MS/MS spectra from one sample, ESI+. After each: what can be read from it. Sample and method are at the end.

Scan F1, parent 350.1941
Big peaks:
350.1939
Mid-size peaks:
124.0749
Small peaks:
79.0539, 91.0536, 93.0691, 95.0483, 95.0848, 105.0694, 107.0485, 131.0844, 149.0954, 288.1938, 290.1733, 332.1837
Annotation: Ion formula probably C19H28NO5+. (p = 0.86). RT = 3.3 min.
Peak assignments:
m/z 350.1939 precursor
m/z 290.1733 C17H24NO3+ (loss of C2H4O2)
m/z 288.1938 C18H26NO2+ (loss of CH2O3)
m/z 131.0844 C10H11+
m/z 124.0749 C7H10NO+
m/z 107.0485 C7H7O+
m/z 105.0694 C8H9+
m/z 95.0848 C7H11+
m/z 93.0691 C7H9+
m/z 91.0536 C7H7+
m/z 79.0539 C6H7+

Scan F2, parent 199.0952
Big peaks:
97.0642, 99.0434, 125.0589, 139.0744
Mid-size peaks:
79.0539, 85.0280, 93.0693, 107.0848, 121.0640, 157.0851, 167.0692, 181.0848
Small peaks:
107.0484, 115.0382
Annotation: The ion is C10H15O4+. (p = 1.00). RT = 3.5 min.
Peak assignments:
m/z 181.0848 C10H13O3+ (loss of H2O)
m/z 167.0692 C9H11O3+ (loss of CH4O)
m/z 157.0851 C8H13O3+ (loss of C2H2O)
m/z 139.0744 C8H11O2+ (loss of C2H4O2)
m/z 125.0589 C7H9O2+ (loss of C3H6O2)
m/z 121.0640 C8H9O+ (loss of C2H6O3)
m/z 115.0382 C5H7O3+ (loss of C5H8O)
m/z 107.0848 C8H11+ (loss of C2H4O4)
m/z 107.0484 C7H7O+ (loss of C3H8O3)
m/z 99.0434 C5H7O2+ (loss of C5H8O2)
m/z 97.0642 C6H9O+ (loss of C4H6O3)
m/z 93.0693 C7H9+ (loss of C3H6O4)
m/z 85.0280 C4H5O2+ (loss of C6H10O2)
m/z 79.0539 C6H7+ (loss of C4H8O4)

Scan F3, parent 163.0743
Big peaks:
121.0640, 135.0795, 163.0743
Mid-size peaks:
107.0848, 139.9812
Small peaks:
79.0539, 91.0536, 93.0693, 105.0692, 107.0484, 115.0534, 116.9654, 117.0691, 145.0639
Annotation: The ion is C10H11O2+. (p = 1.00). RT = 3.3 min.
Peak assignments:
m/z 163.0743 precursor
m/z 145.0639 C10H9O+ (loss of H2O)
m/z 135.0795 C9H11O+ (loss of CO)
m/z 121.0640 C8H9O+ (loss of C2H2O)
m/z 117.0691 C9H9+ (loss of CH2O2)
m/z 115.0534 C9H7+ (loss of CH4O2)
m/z 107.0848 C8H11+ (loss of C2O2)
m/z 107.0484 C7H7O+ (loss of C3H4O)
m/z 105.0692 C8H9+ (loss of C2H2O2)
m/z 93.0693 C7H9+ (loss of C3H2O2)
m/z 91.0536 C7H7+ (loss of C3H4O2)
m/z 79.0539 C6H7+ (loss of C4H4O2)

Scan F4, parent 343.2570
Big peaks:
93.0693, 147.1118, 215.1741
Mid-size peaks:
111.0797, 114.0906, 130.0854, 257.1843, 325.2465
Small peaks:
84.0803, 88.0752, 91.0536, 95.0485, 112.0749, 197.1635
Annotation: C18H35N2O4+; most likely C18H34N2O4 as [M+H]+. No structure assigned. (p = 0.88). RT = 3.5 min.
Peak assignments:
m/z 325.2465 C18H33N2O3+ (loss of H2O)
m/z 257.1843 C13H25N2O3+ (loss of C5H10O)
m/z 215.1741 C11H23N2O2+ (loss of C7H12O2)
m/z 197.1635 C11H21N2O+ (loss of C7H14O3)
m/z 147.1118 C6H15N2O2+ (loss of C12H20O2)
m/z 130.0854 C6H12NO2+
m/z 114.0906 C6H12NO+
m/z 112.0749 C6H10NO+
m/z 111.0797 C7H11O+
m/z 93.0693 C7H9+
m/z 91.0536 C7H7+
m/z 88.0752 C4H10NO+
m/z 84.0803 C5H10N+

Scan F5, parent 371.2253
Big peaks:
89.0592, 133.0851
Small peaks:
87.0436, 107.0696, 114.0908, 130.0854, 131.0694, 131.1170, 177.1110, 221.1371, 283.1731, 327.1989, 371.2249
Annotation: The ion is C16H35O9+. Likely class: Organooxygen compounds. (p = 0.99). RT = 3.3 min.
Peak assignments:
m/z 371.2249 precursor
m/z 177.1110 C8H17O4+ (loss of C8H18O5)
m/z 133.0851 C6H13O3+
m/z 89.0592 C4H9O2+
m/z 87.0436 C4H7O2+

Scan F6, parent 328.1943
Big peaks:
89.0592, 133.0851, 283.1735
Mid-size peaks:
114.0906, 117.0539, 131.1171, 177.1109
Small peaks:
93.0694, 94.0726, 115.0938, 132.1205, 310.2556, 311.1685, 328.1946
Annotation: The ion is C13H30NO8+. (p = 0.97). RT = 3.5 min.
Peak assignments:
m/z 328.1946 precursor
m/z 311.1685 C13H27O8+ (loss of NH3)
m/z 283.1735 C12H27O7+ (loss of CH3NO)
m/z 177.1109 C8H17O4+ (loss of C5H13NO4)
m/z 133.0851 C6H13O3+ (loss of C7H17NO5)
m/z 117.0539 C5H9O3+
m/z 93.0694 C7H9+
m/z 89.0592 C4H9O2+

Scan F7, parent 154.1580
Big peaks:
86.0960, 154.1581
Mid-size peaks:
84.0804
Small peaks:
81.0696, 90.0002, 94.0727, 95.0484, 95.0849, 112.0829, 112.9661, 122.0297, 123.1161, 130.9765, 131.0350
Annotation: The ion is C10H20N+. (p = 0.99). RT = 3.4 min.
Peak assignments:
m/z 154.1581 precursor
m/z 123.1161 C9H15+ (loss of CH5N)
m/z 95.0849 C7H11+ (loss of C3H9N)
m/z 86.0960 C5H12N+ (loss of C5H8)
m/z 84.0804 C5H10N+ (loss of C5H10)
m/z 81.0696 C6H9+ (loss of C4H11N)

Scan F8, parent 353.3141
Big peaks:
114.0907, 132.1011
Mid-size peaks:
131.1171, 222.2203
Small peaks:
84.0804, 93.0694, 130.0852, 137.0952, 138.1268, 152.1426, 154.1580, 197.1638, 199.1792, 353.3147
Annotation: The ion is C21H41N2O2+. (p = 0.93). RT = 3.5 min.
Peak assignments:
m/z 353.3147 precursor
m/z 222.2203 C15H28N+ (loss of C6H13NO2)
m/z 199.1792 C11H23N2O+ (loss of C10H18O)
m/z 154.1580 C10H20N+ (loss of C11H21NO2)
m/z 152.1426 C10H18N+
m/z 138.1268 C9H16N+
m/z 137.0952 C9H13O+
m/z 132.1011 C6H14NO2+
m/z 131.1171 C6H15N2O+
m/z 130.0852 C6H12NO2+
m/z 114.0907 C6H12NO+
m/z 93.0694 C7H9+
m/z 84.0804 C5H10N+

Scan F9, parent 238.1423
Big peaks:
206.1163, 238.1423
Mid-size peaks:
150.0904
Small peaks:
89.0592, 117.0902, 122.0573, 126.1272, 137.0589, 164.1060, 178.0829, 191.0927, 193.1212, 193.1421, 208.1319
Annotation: The ion is C13H20NO3+. (p = 0.99). RT = 3.3 min.
Peak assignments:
m/z 238.1423 precursor
m/z 206.1163 C12H16NO2+ (loss of CH4O)
m/z 193.1212 C12H17O2+ (loss of CH3NO)
m/z 150.0904 C9H12NO+ (loss of C4H8O2)

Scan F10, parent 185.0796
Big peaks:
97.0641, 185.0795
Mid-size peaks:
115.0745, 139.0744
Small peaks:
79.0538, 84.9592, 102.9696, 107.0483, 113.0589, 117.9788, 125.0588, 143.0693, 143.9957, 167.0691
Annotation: The ion is C9H13O4+. (p = 0.99). RT = 3.4 min.
Peak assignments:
m/z 185.0795 precursor
m/z 143.0693 C7H11O3+ (loss of C2H2O)
m/z 139.0744 C8H11O2+ (loss of CH2O2)
m/z 125.0588 C7H9O2+ (loss of C2H4O2)
m/z 115.0745 C6H11O2+ (loss of C3H2O2)
m/z 97.0641 C6H9O+ (loss of C3H4O3)

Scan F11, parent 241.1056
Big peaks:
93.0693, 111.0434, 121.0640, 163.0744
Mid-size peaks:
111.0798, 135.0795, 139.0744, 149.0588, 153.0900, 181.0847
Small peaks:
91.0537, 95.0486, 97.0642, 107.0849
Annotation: The ion is C12H17O5+. (p = 1.00). RT = 3.2 min.
Peak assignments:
m/z 181.0847 C10H13O3+ (loss of C2H4O2)
m/z 163.0744 C10H11O2+ (loss of C2H6O3)
m/z 153.0900 C9H13O2+ (loss of C3H4O3)
m/z 149.0588 C9H9O2+ (loss of C3H8O3)
m/z 139.0744 C8H11O2+ (loss of C4H6O3)
m/z 135.0795 C9H11O+ (loss of C3H6O4)
m/z 121.0640 C8H9O+ (loss of C4H8O4)
m/z 111.0798 C7H11O+ (loss of C5H6O4)
m/z 111.0434 C6H7O2+ (loss of C6H10O3)
m/z 107.0849 C8H11+ (loss of C4H6O5)
m/z 97.0642 C6H9O+ (loss of C6H8O4)
m/z 95.0486 C6H7O+ (loss of C6H10O4)
m/z 93.0693 C7H9+ (loss of C5H8O5)
m/z 91.0537 C7H7+ (loss of C5H10O5)

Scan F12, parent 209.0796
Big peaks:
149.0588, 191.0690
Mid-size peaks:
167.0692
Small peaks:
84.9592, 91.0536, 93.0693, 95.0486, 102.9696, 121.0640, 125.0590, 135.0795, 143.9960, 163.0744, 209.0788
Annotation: The ion is C11H13O4+. (p = 1.00). RT = 3.3 min.
Peak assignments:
m/z 209.0788 precursor
m/z 191.0690 C11H11O3+ (loss of H2O)
m/z 167.0692 C9H11O3+ (loss of C2H2O)
m/z 149.0588 C9H9O2+ (loss of C2H4O2)
m/z 121.0640 C8H9O+ (loss of C3H4O3)

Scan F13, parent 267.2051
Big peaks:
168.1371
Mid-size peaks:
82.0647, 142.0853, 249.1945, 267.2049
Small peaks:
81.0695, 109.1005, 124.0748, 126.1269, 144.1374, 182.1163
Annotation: C15H27N2O2+; most likely C15H26N2O2 as [M+H]+. No structure assigned. (p = 0.73). RT = 3.3 min.
Peak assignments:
m/z 267.2049 precursor
m/z 249.1945 C15H25N2O+ (loss of H2O)
m/z 168.1371 C10H18NO+ (loss of C5H9NO)
m/z 142.0853 C7H12NO2+ (loss of C8H15N)
m/z 126.1269 C8H16N+ (loss of C7H11NO2)
m/z 124.0748 C7H10NO+ (loss of C8H17NO)
m/z 109.1005 C8H13+ (loss of C7H14N2O2)
m/z 82.0647 C5H8N+ (loss of C10H19NO2)

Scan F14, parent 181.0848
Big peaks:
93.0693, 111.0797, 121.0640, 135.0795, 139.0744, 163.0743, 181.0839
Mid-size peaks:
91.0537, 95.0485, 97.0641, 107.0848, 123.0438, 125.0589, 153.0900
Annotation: The ion is C10H13O3+. (p = 1.00). RT = 3.3 min.
Peak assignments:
m/z 181.0839 precursor
m/z 163.0743 C10H11O2+ (loss of H2O)
m/z 153.0900 C9H13O2+ (loss of CO)
m/z 139.0744 C8H11O2+ (loss of C2H2O)
m/z 135.0795 C9H11O+ (loss of CH2O2)
m/z 125.0589 C7H9O2+ (loss of C3H4O)
m/z 123.0438 C7H7O2+ (loss of C3H6O)
m/z 121.0640 C8H9O+ (loss of C2H4O2)
m/z 111.0797 C7H11O+ (loss of C3H2O2)
m/z 107.0848 C8H11+ (loss of C2H2O3)
m/z 97.0641 C6H9O+ (loss of C4H4O2)
m/z 95.0485 C6H7O+ (loss of C4H6O2)
m/z 93.0693 C7H9+ (loss of C3H4O3)
m/z 91.0537 C7H7+ (loss of C3H6O3)

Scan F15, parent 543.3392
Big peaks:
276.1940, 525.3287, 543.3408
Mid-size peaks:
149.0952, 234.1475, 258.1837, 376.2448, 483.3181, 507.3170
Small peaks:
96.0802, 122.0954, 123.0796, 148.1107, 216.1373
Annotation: The ion is C31H47N2O6+. (p = 0.99). RT = 3.3 min.
Peak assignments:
m/z 543.3408 precursor
m/z 525.3287 C31H45N2O5+ (loss of H2O)
m/z 507.3170 C31H43N2O4+ (loss of 2 H2O)
m/z 483.3181 C29H43N2O4+ (loss of C2H4O2)
m/z 376.2448 C22H34NO4+ (loss of C9H13NO2)
m/z 276.1940 C17H26NO2+
m/z 258.1837 C17H24NO+
m/z 234.1475 C14H20NO2+
m/z 216.1373 C14H18NO+
m/z 149.0952 C10H13O+
m/z 148.1107 C10H14N+
m/z 123.0796 C8H11O+
m/z 122.0954 C8H12N+
m/z 96.0802 C6H10N+

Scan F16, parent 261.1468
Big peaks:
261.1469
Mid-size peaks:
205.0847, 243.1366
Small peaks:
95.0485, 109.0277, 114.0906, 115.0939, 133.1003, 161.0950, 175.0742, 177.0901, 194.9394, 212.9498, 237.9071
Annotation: The ion is C16H21O3+. (p = 1.00). RT = 3.4 min.
Peak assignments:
m/z 261.1469 precursor
m/z 243.1366 C16H19O2+ (loss of H2O)
m/z 205.0847 C12H13O3+ (loss of C4H8)
m/z 177.0901 C11H13O2+ (loss of C5H8O)
m/z 175.0742 C11H11O2+ (loss of C5H10O)
m/z 161.0950 C11H13O+ (loss of C5H8O2)
m/z 133.1003 C10H13+ (loss of C6H8O3)
m/z 109.0277 C6H5O2+ (loss of C10H16O)
m/z 95.0485 C6H7O+ (loss of C10H14O2)

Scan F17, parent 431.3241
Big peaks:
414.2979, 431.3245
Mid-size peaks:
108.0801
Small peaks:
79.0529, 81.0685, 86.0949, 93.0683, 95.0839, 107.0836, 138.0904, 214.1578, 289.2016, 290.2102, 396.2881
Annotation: The ion is C26H43N2O3+. (p = 0.99). RT = 3.5 min.
Peak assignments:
m/z 431.3245 precursor
m/z 414.2979 C26H40NO3+ (loss of NH3)
m/z 396.2881 C26H38NO2+ (loss of H2O + NH3)
m/z 138.0904 C8H12NO+
m/z 108.0801 C7H10N+
m/z 79.0529 C6H7+

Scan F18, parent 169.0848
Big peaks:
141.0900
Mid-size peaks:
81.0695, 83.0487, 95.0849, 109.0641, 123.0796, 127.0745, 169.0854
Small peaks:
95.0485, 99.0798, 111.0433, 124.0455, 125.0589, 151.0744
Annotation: The ion is C9H13O3+. (p = 1.00). RT = 3.3 min.
Chance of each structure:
4,7-dioxononanoic acid, CCC(=O)CCC(=O)CCC(=O)O as [M+H-H2O]+ 7%
Epoxyoxophorone, CC1(C)CC(=O)C2OC2(C)C1=O as [M+H]+ 4%
other 89%
Peak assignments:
m/z 169.0854 precursor
m/z 151.0744 C9H11O2+ (loss of H2O)
m/z 141.0900 C8H13O2+ (loss of CO)
m/z 127.0745 C7H11O2+ (loss of C2H2O)
m/z 125.0589 C7H9O2+ (loss of C2H4O)
m/z 123.0796 C8H11O+ (loss of CH2O2)
m/z 111.0433 C6H7O2+ (loss of C3H6O)
m/z 109.0641 C7H9O+ (loss of C2H4O2)
m/z 99.0798 C6H11O+ (loss of C3H2O2)
m/z 95.0849 C7H11+ (loss of C2H2O3)
m/z 95.0485 C6H7O+ (loss of C3H6O2)
m/z 83.0487 C5H7O+ (loss of C4H6O2)
m/z 81.0695 C6H9+ (loss of C3H4O3)

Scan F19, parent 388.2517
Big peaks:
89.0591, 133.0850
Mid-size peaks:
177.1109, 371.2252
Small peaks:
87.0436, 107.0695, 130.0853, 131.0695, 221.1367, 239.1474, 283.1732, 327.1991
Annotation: Best structure, with high confidence: Octaethylene glycol, OCCOCCOCCOCCOCCOCCOCCOCCO (C16H34O9, [M+NH4]+). Likely class: Organooxygen compounds. (p = 0.91). RT = 3.3 min.
Chance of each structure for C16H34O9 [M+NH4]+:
Octaethylene glycol, OCCOCCOCCOCCOCCOCCOCCOCCO 91%
other 9%
Peak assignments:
m/z 371.2252 C16H35O9+ (loss of NH3)
m/z 177.1109 C8H17O4+ (*CCOCCOCCOCCO)
m/z 133.0850 C6H13O3+ (*CCOCCOCCO)
m/z 89.0591 C4H9O2+ (*CCOCCO)
m/z 87.0436 C4H7O2+

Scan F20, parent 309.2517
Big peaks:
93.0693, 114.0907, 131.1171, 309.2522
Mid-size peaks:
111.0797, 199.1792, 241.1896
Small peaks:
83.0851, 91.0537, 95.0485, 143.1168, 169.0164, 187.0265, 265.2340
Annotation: The ion is C18H33N2O2+. (p = 0.99). RT = 3.4 min.
Peak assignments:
m/z 309.2522 precursor
m/z 241.1896 C13H25N2O2+ (loss of C5H8)
m/z 199.1792 C11H23N2O+ (loss of C7H10O)
m/z 131.1171 C6H15N2O+ (loss of C12H18O)
m/z 114.0907 C6H12NO+ (loss of C12H21NO)
m/z 111.0797 C7H11O+ (loss of C11H22N2O)
m/z 93.0693 C7H9+
m/z 91.0537 C7H7+

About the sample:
Source given for the study: environmental samples
Instrument: Q Exactive
Preparation in this study: PPL solid-phase extraction of seawater and aerosol samples, methanol elution, LC-MS on Q Exactive.
Time: bloom 1
Extract: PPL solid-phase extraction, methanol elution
Study: IIN - MART2018 Sea Spray Aerosol
Repository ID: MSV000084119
